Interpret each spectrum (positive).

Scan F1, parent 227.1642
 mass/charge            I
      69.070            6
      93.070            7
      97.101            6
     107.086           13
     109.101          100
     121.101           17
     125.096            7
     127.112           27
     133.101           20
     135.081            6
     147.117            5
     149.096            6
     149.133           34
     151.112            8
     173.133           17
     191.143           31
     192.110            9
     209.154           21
Ion C13H23O3+, likely [M+H]+ of C13H22O3; structure open. tR 14.6 min.
Assigned peaks: 69.070 = C5H9+ | 93.070 = C7H9+ | 97.101 = C7H13+ | 107.086 = C8H11+ | 109.101 = C8H13+ | 125.096 = C8H13O+ | 127.112 = C8H15O+ | 133.101 = C10H13+ | 147.117 = C11H15+ | 149.096 = C10H13O+ | 149.133 = C11H17+ | 151.112 = C10H15O+ | 173.133 = C13H17+ | 191.143 = C13H19O+ | 209.154 = C13H21O2+

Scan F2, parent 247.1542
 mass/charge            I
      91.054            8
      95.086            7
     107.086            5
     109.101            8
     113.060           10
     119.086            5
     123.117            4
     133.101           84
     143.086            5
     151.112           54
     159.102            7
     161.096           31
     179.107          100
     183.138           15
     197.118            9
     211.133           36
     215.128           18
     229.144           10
Ion formula C12H23O5+; adduct and structure open. tR 14.3 min.
Assigned peaks: 91.054 = C7H7+ | 95.086 = C7H11+ | 107.086 = C8H11+ | 109.101 = C8H13+ | 113.060 = C6H9O2+ | 119.086 = C9H11+ | 123.117 = C9H15+ | 133.101 = C10H13+ | 143.086 = C11H11+ | 151.112 = C10H15O+ | 159.102 = C8H15O3+ | 161.096 = C11H13O+ | 179.107 = C11H15O2+ | 183.138 = C11H19O2+ | 197.118 = C11H17O3+ | 211.133 = C12H19O3+ | 215.128 = C11H19O4+ | 229.144 = C12H21O4+

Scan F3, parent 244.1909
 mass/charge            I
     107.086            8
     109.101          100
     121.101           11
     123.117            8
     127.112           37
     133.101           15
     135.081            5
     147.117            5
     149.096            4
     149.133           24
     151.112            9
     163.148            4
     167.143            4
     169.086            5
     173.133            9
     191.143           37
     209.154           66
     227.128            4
Ion C13H26NO3+, likely [M+NH4]+ of C13H22O3; structure open. tR 14.6 min.
Assigned peaks: 107.086 = C8H11+ | 109.101 = C8H13+ | 123.117 = C9H15+ | 127.112 = C8H15O+ | 133.101 = C10H13+ | 147.117 = C11H15+ | 149.133 = C11H17+ | 151.112 = C10H15O+ | 163.148 = C12H19+ | 167.143 = C11H19O+ | 173.133 = C13H17+ | 191.143 = C13H19O+ | 209.154 = C13H21O2+

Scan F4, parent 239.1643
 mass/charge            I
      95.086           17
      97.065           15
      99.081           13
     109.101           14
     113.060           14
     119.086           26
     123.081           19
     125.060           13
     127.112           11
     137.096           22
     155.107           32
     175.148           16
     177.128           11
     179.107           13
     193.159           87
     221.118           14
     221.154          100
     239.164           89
Ion formula C14H23O3+; adduct and structure open. tR 14.1 min.
Assigned peaks: 95.086 = C7H11+ | 97.065 = C6H9O+ | 99.081 = C6H11O+ | 109.101 = C8H13+ | 113.060 = C6H9O2+ | 119.086 = C9H11+ | 123.081 = C8H11O+ | 125.060 = C7H9O2+ | 127.112 = C8H15O+ | 137.096 = C9H13O+ | 155.107 = C9H15O2+ | 175.148 = C13H19+ | 177.128 = C12H17O+ | 179.107 = C11H15O2+ | 193.159 = C13H21O+ | 221.154 = C14H21O2+ | 239.164 = C14H23O3+ precursor

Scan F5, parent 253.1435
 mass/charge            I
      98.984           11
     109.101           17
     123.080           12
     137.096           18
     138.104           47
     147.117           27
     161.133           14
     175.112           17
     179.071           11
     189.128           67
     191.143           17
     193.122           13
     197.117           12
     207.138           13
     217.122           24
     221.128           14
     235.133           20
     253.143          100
Ion C14H21O4+, likely [M+H]+ of C14H20O4; structure open. tR 14.2 min.
Assigned peaks: 109.101 = C8H13+ | 123.080 = C8H11O+ | 137.096 = C9H13O+ | 147.117 = C11H15+ | 161.133 = C12H17+ | 175.112 = C12H15O+ | 179.071 = C10H11O3+ | 189.128 = C13H17O+ | 191.143 = C13H19O+ | 193.122 = C12H17O2+ | 197.117 = C11H17O3+ | 207.138 = C13H19O2+ | 217.122 = C14H17O2+ | 235.133 = C14H19O3+ | 253.143 = C14H21O4+ precursor

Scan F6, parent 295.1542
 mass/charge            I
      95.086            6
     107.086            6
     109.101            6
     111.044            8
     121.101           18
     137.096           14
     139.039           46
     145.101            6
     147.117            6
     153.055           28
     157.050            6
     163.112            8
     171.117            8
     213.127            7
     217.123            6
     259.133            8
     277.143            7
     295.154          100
Ion C16H23O5+, likely [M+H]+ of C16H22O5; structure open. tR 14.4 min.
Assigned peaks: 95.086 = C7H11+ | 107.086 = C8H11+ | 109.101 = C8H13+ | 111.044 = C6H7O2+ | 137.096 = C9H13O+ | 139.039 = C7H7O3+ | 145.101 = C11H13+ | 147.117 = C11H15+ | 153.055 = C8H9O3+ | 157.050 = C7H9O4+ | 163.112 = C11H15O+ | 171.117 = C13H15+ | 213.127 = C15H17O+ | 217.123 = C14H17O2+ | 259.133 = C16H19O3+ | 277.143 = C16H21O4+ | 295.154 = C16H23O5+ precursor

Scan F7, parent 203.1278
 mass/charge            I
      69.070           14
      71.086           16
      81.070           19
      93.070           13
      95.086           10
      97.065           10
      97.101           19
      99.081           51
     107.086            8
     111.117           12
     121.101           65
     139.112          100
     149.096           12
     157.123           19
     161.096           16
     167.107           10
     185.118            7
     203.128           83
Ion C10H19O4+, likely [M+H]+ of C10H18O4; structure open. tR 14.3 min.
Possible structures for C10H18O4 [M+H]+ (probability): Sebacic acid, O=C(O)CCCCCCCCC(=O)O: 0.33 | not listed: 0.67
Assigned peaks: 69.070 = C5H9+ | 71.086 = C5H11+ | 81.070 = C6H9+ | 93.070 = C7H9+ | 95.086 = C7H11+ | 97.065 = C6H9O+ | 97.101 = C7H13+ | 99.081 = C6H11O+ | 107.086 = C8H11+ | 111.117 = C8H15+ | 139.112 = C9H15O+ | 149.096 = C10H13O+ | 157.123 = C9H17O2+ | 167.107 = C10H15O2+ | 185.118 = C10H17O3+ | 203.128 = C10H19O4+ precursor

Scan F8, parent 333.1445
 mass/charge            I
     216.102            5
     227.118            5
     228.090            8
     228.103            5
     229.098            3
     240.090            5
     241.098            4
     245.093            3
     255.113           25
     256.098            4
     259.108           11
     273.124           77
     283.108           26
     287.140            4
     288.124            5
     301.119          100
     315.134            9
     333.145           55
Ion C17H21N2O5+, likely [M+H]+ of C17H20N2O5; structure open. tR 14.2 min.
Assigned peaks: 216.102 = C13H14NO2+ | 227.118 = C14H15N2O+ | 228.103 = C14H14NO2+ | 241.098 = C14H13N2O2+ | 255.113 = C15H15N2O2+ | 256.098 = C15H14NO3+ | 259.108 = C14H15N2O3+ | 273.124 = C15H17N2O3+ | 283.108 = C16H15N2O3+ | 287.140 = C16H19N2O3+ | 288.124 = C16H18NO4+ | 301.119 = C16H17N2O4+ | 315.134 = C17H19N2O4+ | 333.145 = C17H21N2O5+ precursor

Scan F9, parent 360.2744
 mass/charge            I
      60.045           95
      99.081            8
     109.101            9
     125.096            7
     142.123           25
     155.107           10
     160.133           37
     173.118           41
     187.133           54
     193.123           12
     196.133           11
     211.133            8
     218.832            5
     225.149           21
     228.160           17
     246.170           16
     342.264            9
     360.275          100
Ion C19H38NO5+, likely [M+H]+ of C19H37NO5; structure open. tR 14.6 min.
Assigned peaks: 60.045 = C2H6NO+ | 99.081 = C6H11O+ | 109.101 = C8H13+ | 125.096 = C8H13O+ | 142.123 = C8H16NO+ | 155.107 = C9H15O2+ | 160.133 = C8H18NO2+ | 173.118 = C9H17O3+ | 187.133 = C10H19O3+ | 193.123 = C12H17O2+ | 196.133 = C11H18NO2+ | 228.160 = C12H22NO3+ | 246.170 = C12H24NO4+ | 342.264 = C19H36NO4+ | 360.275 = C19H38NO5+ precursor

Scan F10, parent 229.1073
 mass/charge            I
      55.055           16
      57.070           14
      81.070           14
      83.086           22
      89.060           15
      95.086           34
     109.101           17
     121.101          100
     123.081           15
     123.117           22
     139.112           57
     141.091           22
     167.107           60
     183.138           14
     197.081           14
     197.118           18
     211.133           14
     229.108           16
Ion C11H17O5+, likely [M+H]+ of C11H16O5; structure open. tR 14.7 min.
Assigned peaks: 55.055 = C4H7+ | 57.070 = C4H9+ | 81.070 = C6H9+ | 83.086 = C6H11+ | 89.060 = C4H9O2+ | 95.086 = C7H11+ | 109.101 = C8H13+ | 123.081 = C8H11O+ | 123.117 = C9H15+ | 139.112 = C9H15O+ | 141.091 = C8H13O2+ | 167.107 = C10H15O2+ | 197.081 = C10H13O4+ | 229.108 = C11H17O5+ precursor

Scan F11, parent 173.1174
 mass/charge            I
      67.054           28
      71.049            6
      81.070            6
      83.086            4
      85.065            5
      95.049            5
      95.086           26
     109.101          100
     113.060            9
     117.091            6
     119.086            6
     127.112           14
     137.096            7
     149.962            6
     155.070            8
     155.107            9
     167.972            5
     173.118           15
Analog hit: FA 9:2 | [M+H]+ | delta +18.0106 | +H2O. Ion formula C9H17O3+. Reads as water added: a hydrated form, or a less dehydrated ion of the same compound. Treat the relationship as a lead only. tR 13.9 min.
Assigned peaks: 67.054 = C5H7+ | 71.049 = C4H7O+ | 81.070 = C6H9+ | 83.086 = C6H11+ | 85.065 = C5H9O+ | 95.049 = C6H7O+ | 95.086 = C7H11+ | 109.101 = C8H13+ | 113.060 = C6H9O2+ | 117.091 = C6H13O2+ | 119.086 = C9H11+ | 127.112 = C8H15O+ | 137.096 = C9H13O+ | 155.107 = C9H15O2+ | 173.118 = C9H17O3+ precursor

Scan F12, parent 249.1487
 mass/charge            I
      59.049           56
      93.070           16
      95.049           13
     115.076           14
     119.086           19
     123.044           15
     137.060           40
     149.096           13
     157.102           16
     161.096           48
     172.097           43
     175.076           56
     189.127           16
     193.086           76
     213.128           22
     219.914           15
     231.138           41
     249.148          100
Ion formula C15H21O3+; adduct and structure open. tR 14.7 min.
Assigned peaks: 59.049 = C3H7O+ | 93.070 = C7H9+ | 95.049 = C6H7O+ | 115.076 = C6H11O2+ | 119.086 = C9H11+ | 123.044 = C7H7O2+ | 137.060 = C8H9O2+ | 149.096 = C10H13O+ | 157.102 = C12H13+ | 161.096 = C11H13O+ | 175.076 = C11H11O2+ | 189.127 = C13H17O+ | 193.086 = C11H13O3+ | 213.128 = C15H17O+ | 231.138 = C15H19O2+ | 249.148 = C15H21O3+ precursor

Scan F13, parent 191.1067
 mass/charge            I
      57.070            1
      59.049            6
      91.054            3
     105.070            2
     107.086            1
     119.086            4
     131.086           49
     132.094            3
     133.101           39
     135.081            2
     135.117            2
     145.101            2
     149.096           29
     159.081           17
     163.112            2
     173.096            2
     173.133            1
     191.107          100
Ion formula C12H15O2+; adduct and structure open. tR 14.6 min.
Assigned peaks: 59.049 = C3H7O+ | 91.054 = C7H7+ | 105.070 = C8H9+ | 119.086 = C9H11+ | 131.086 = C10H11+ | 133.101 = C10H13+ | 145.101 = C11H13+ | 149.096 = C10H13O+ | 159.081 = C11H11O+ | 163.112 = C11H15O+ | 191.107 = C12H15O2+ precursor

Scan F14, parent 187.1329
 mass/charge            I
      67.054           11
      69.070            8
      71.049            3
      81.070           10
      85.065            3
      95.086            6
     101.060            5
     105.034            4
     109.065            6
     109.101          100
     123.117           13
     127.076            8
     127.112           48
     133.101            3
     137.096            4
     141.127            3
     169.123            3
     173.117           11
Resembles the [M+H]+ spectrum of 3-hydroxy-8-undecenoic acid (CCC=CCCCCC(O)CC(=O)O, m/z 201.1485); the precursor differs by -CH2. Likely C10H18O3, observed as [M+H]+. The scaffold is a hypothesis. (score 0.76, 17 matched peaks). tR 14.3 min.
Assigned peaks: 67.054 = C5H7+ | 69.070 = C5H9+ | 71.049 = C4H7O+ | 81.070 = C6H9+ | 85.065 = C5H9O+ | 95.086 = C7H11+ | 109.065 = C7H9O+ | 109.101 = C8H13+ | 123.117 = C9H15+ | 127.076 = C7H11O2+ | 127.112 = C8H15O+ | 133.101 = C10H13+ | 141.127 = C9H17O+ | 169.123 = C10H17O2+

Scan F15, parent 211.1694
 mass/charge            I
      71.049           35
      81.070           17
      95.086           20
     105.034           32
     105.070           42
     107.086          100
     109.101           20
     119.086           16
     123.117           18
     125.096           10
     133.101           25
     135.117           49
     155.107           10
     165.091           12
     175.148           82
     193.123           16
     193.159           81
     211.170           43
Ion C13H23O2+, likely [M+H]+ of C13H22O2; structure open. tR 14.5 min.
Assigned peaks: 71.049 = C4H7O+ | 81.070 = C6H9+ | 95.086 = C7H11+ | 105.070 = C8H9+ | 107.086 = C8H11+ | 109.101 = C8H13+ | 123.117 = C9H15+ | 125.096 = C8H13O+ | 133.101 = C10H13+ | 135.117 = C10H15+ | 155.107 = C9H15O2+ | 175.148 = C13H19+ | 193.159 = C13H21O+ | 211.170 = C13H23O2+ precursor

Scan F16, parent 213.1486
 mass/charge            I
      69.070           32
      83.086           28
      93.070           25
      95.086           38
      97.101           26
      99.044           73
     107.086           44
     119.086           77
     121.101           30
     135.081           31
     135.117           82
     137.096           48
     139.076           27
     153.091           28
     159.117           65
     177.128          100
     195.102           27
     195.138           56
Ion C12H21O3+, likely [M+H]+ of C12H20O3; structure open. tR 14.6 min.
Assigned peaks: 69.070 = C5H9+ | 83.086 = C6H11+ | 93.070 = C7H9+ | 95.086 = C7H11+ | 97.101 = C7H13+ | 99.044 = C5H7O2+ | 107.086 = C8H11+ | 119.086 = C9H11+ | 135.081 = C9H11O+ | 135.117 = C10H15+ | 137.096 = C9H13O+ | 139.076 = C8H11O2+ | 153.091 = C9H13O2+ | 159.117 = C12H15+ | 177.128 = C12H17O+ | 195.138 = C12H19O2+

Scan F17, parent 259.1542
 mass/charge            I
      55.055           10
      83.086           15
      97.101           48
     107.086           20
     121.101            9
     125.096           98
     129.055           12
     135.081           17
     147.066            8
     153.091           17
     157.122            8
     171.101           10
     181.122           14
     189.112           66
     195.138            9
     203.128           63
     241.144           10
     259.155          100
Ion formula C13H23O5+; adduct and structure open. tR 14.3 min.
Assigned peaks: 55.055 = C4H7+ | 83.086 = C6H11+ | 97.101 = C7H13+ | 107.086 = C8H11+ | 125.096 = C8H13O+ | 129.055 = C6H9O3+ | 135.081 = C9H11O+ | 147.066 = C6H11O4+ | 153.091 = C9H13O2+ | 157.122 = C9H17O2+ | 171.101 = C9H15O3+ | 181.122 = C11H17O2+ | 189.112 = C9H17O4+ | 195.138 = C12H19O2+ | 203.128 = C10H19O4+ | 241.144 = C13H21O4+ | 259.155 = C13H23O5+ precursor

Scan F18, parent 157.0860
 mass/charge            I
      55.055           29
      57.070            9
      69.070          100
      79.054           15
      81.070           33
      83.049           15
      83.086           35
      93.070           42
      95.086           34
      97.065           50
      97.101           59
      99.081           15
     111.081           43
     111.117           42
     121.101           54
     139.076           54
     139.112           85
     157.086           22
Ion formula C8H13O3+; adduct and structure open. May be an in-source fragment. tR 14.3 min.
Assigned peaks: 55.055 = C4H7+ | 57.070 = C4H9+ | 69.070 = C5H9+ | 79.054 = C6H7+ | 81.070 = C6H9+ | 83.049 = C5H7O+ | 83.086 = C6H11+ | 93.070 = C7H9+ | 95.086 = C7H11+ | 97.065 = C6H9O+ | 99.081 = C6H11O+ | 111.081 = C7H11O+ | 139.076 = C8H11O2+ | 157.086 = C8H13O3+ precursor

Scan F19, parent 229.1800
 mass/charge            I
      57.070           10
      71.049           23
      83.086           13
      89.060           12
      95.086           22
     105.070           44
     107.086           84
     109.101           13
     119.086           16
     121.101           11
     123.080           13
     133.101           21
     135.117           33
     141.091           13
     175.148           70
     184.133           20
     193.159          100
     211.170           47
Ion C13H25O3+, likely [M+H]+ of C13H24O3; structure open. tR 14.6 min.
Assigned peaks: 57.070 = C4H9+ | 71.049 = C4H7O+ | 83.086 = C6H11+ | 95.086 = C7H11+ | 105.070 = C8H9+ | 107.086 = C8H11+ | 109.101 = C8H13+ | 119.086 = C9H11+ | 123.080 = C8H11O+ | 133.101 = C10H13+ | 135.117 = C10H15+ | 141.091 = C8H13O2+ | 175.148 = C13H19+ | 193.159 = C13H21O+ | 211.170 = C13H23O2+

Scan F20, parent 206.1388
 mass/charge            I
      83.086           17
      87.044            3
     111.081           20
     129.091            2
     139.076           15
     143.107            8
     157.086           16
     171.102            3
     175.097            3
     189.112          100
Ion C9H20NO4+, likely [M+NH4]+ of C9H16O4; structure open. tR 14.1 min.
Possible structures for C9H16O4 [M+NH4]+ (probability): Suberic acid monomethyl ester, COC(=O)CCCCCCC(=O)O: 0.13 | Azelaic acid, O=C(O)CCCCCCCC(=O)O: 0.09 | not listed: 0.78
Assigned peaks: 83.086 = C6H11+ | 111.081 = C7H11O+ | 139.076 = C8H11O2+ | 143.107 = C8H15O2+ | 157.086 = C8H13O3+ | 189.112 = C9H17O4+

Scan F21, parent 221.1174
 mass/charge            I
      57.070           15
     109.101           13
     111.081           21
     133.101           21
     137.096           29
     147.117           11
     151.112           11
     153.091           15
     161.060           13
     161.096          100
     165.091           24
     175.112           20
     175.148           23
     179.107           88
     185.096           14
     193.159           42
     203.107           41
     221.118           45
Ion formula C13H17O3+; adduct and structure open. tR 14.7 min.
Possible structures for C13H16O3 [M+H]+ (probability): CC(=O)C=CC12OC1(C)C=CC(=O)C2(C)C: 0.13 | not listed: 0.87
Assigned peaks: 57.070 = C4H9+ | 109.101 = C8H13+ | 111.081 = C7H11O+ | 133.101 = C10H13+ | 137.096 = C9H13O+ | 147.117 = C11H15+ | 151.112 = C10H15O+ | 153.091 = C9H13O2+ | 161.060 = C10H9O2+ | 161.096 = C11H13O+ | 165.091 = C10H13O2+ | 175.112 = C12H15O+ | 179.107 = C11H15O2+ | 185.096 = C13H13O+ | 203.107 = C13H15O2+ | 221.118 = C13H17O3+ precursor

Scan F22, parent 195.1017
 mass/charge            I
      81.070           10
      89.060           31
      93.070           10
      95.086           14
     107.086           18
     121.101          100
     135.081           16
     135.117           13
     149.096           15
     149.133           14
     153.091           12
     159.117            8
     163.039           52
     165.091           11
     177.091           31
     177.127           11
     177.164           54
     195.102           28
Ion formula C11H15O3+; adduct and structure open. tR 14.7 min.
Assigned peaks: 81.070 = C6H9+ | 93.070 = C7H9+ | 95.086 = C7H11+ | 107.086 = C8H11+ | 135.081 = C9H11O+ | 149.096 = C10H13O+ | 153.091 = C9H13O2+ | 165.091 = C10H13O2+ | 177.091 = C11H13O2+ | 195.102 = C11H15O3+ precursor

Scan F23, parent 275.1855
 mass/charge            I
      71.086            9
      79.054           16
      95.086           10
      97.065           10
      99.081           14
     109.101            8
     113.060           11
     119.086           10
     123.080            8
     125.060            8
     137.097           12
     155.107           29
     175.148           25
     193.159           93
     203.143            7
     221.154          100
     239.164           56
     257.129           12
Ion C14H27O5+, likely [M+H]+ of C14H26O5; structure open. tR 14.1 min.
Assigned peaks: 71.086 = C5H11+ | 79.054 = C6H7+ | 95.086 = C7H11+ | 97.065 = C6H9O+ | 99.081 = C6H11O+ | 109.101 = C8H13+ | 113.060 = C6H9O2+ | 119.086 = C9H11+ | 123.080 = C8H11O+ | 125.060 = C7H9O2+ | 137.097 = C9H13O+ | 155.107 = C9H15O2+ | 175.148 = C13H19+ | 193.159 = C13H21O+ | 203.143 = C14H19O+ | 221.154 = C14H21O2+ | 239.164 = C14H23O3+

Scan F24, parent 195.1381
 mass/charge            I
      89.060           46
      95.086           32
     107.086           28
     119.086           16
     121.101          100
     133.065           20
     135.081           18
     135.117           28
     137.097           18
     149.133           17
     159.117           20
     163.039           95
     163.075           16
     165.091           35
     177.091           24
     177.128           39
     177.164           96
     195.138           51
Ion formula C12H19O2+; adduct and structure open. tR 14.7 min.
Assigned peaks: 95.086 = C7H11+ | 107.086 = C8H11+ | 119.086 = C9H11+ | 133.065 = C9H9O+ | 135.081 = C9H11O+ | 135.117 = C10H15+ | 137.097 = C9H13O+ | 149.133 = C11H17+ | 159.117 = C12H15+ | 165.091 = C10H13O2+ | 177.128 = C12H17O+ | 195.138 = C12H19O2+ precursor

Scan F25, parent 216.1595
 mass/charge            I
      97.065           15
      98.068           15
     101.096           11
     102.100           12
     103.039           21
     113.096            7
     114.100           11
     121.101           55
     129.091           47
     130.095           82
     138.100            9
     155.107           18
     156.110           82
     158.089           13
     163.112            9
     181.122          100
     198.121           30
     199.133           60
Ion C11H22NO3+, likely [M+NH4]+ of C11H18O3; structure open. tR 14.4 min.
Assigned peaks: 97.065 = C6H9O+ | 101.096 = C6H13O+ | 103.039 = C4H7O3+ | 113.096 = C7H13O+ | 129.091 = C7H13O2+ | 155.107 = C9H15O2+ | 163.112 = C11H15O+ | 181.122 = C11H17O2+ | 199.133 = C11H19O3+

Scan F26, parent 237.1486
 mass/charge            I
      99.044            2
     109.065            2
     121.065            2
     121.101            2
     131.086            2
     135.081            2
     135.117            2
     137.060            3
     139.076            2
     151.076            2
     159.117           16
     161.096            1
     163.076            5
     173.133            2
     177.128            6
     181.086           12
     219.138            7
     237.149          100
Ion formula C14H21O3+; adduct and structure open. tR 14.2 min.
Assigned peaks: 99.044 = C5H7O2+ | 109.065 = C7H9O+ | 121.065 = C8H9O+ | 131.086 = C10H11+ | 135.081 = C9H11O+ | 135.117 = C10H15+ | 137.060 = C8H9O2+ | 139.076 = C8H11O2+ | 151.076 = C9H11O2+ | 159.117 = C12H15+ | 161.096 = C11H13O+ | 163.076 = C10H11O2+ | 173.133 = C13H17+ | 177.128 = C12H17O+ | 181.086 = C10H13O3+ | 219.138 = C14H19O2+ | 237.149 = C14H21O3+ precursor

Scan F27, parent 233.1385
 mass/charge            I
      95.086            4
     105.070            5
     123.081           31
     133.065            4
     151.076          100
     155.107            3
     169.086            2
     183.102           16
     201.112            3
Ion C11H21O5+, likely [M+H]+ of C11H20O5; structure open. tR 14.2 min.
Assigned peaks: 95.086 = C7H11+ | 105.070 = C8H9+ | 123.081 = C8H11O+ | 133.065 = C9H9O+ | 151.076 = C9H11O2+ | 183.102 = C10H15O3+

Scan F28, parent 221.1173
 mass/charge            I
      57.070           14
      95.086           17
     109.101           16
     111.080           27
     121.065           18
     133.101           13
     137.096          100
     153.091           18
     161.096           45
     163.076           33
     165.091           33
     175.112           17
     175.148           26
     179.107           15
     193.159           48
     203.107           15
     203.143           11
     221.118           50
Ion formula C13H17O3+; adduct and structure open. tR 14.2 min.
Assigned peaks: 57.070 = C4H9+ | 95.086 = C7H11+ | 109.101 = C8H13+ | 111.080 = C7H11O+ | 121.065 = C8H9O+ | 133.101 = C10H13+ | 137.096 = C9H13O+ | 153.091 = C9H13O2+ | 161.096 = C11H13O+ | 163.076 = C10H11O2+ | 165.091 = C10H13O2+ | 175.112 = C12H15O+ | 179.107 = C11H15O2+ | 203.107 = C13H15O2+ | 221.118 = C13H17O3+ precursor

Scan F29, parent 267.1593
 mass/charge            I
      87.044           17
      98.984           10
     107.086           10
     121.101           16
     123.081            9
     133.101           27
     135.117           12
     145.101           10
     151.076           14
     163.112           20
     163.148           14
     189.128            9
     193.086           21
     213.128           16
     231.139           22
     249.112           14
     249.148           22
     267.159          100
Ion formula C15H23O4+; adduct and structure open. tR 14.1 min.
Assigned peaks: 87.044 = C4H7O2+ | 107.086 = C8H11+ | 123.081 = C8H11O+ | 133.101 = C10H13+ | 135.117 = C10H15+ | 145.101 = C11H13+ | 151.076 = C9H11O2+ | 163.112 = C11H15O+ | 163.148 = C12H19+ | 189.128 = C13H17O+ | 193.086 = C11H13O3+ | 213.128 = C15H17O+ | 231.139 = C15H19O2+ | 249.148 = C15H21O3+ | 267.159 = C15H23O4+ precursor

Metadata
Listed for the study as a whole: Synechococcus, environmental samples
Acquired on: Q Exactive HF
Study design: Interlaboratory comparison of LC-MS/MS analysis of marine dissolved organic matter (DOM) and an algae extract. Samples include an algae extract, a marine DOM sample, and mixtures of the two at different ratios, with QC mix and water blanks.
Preparation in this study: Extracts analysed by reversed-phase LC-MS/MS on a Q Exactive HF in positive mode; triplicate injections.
Material: algae extract
Method: positive mode LC-MS/MS, Q Exactive HF
Title: DOM Interlab-LCMS 2021 - Lab24
Keywords: InterLab Study, DOM
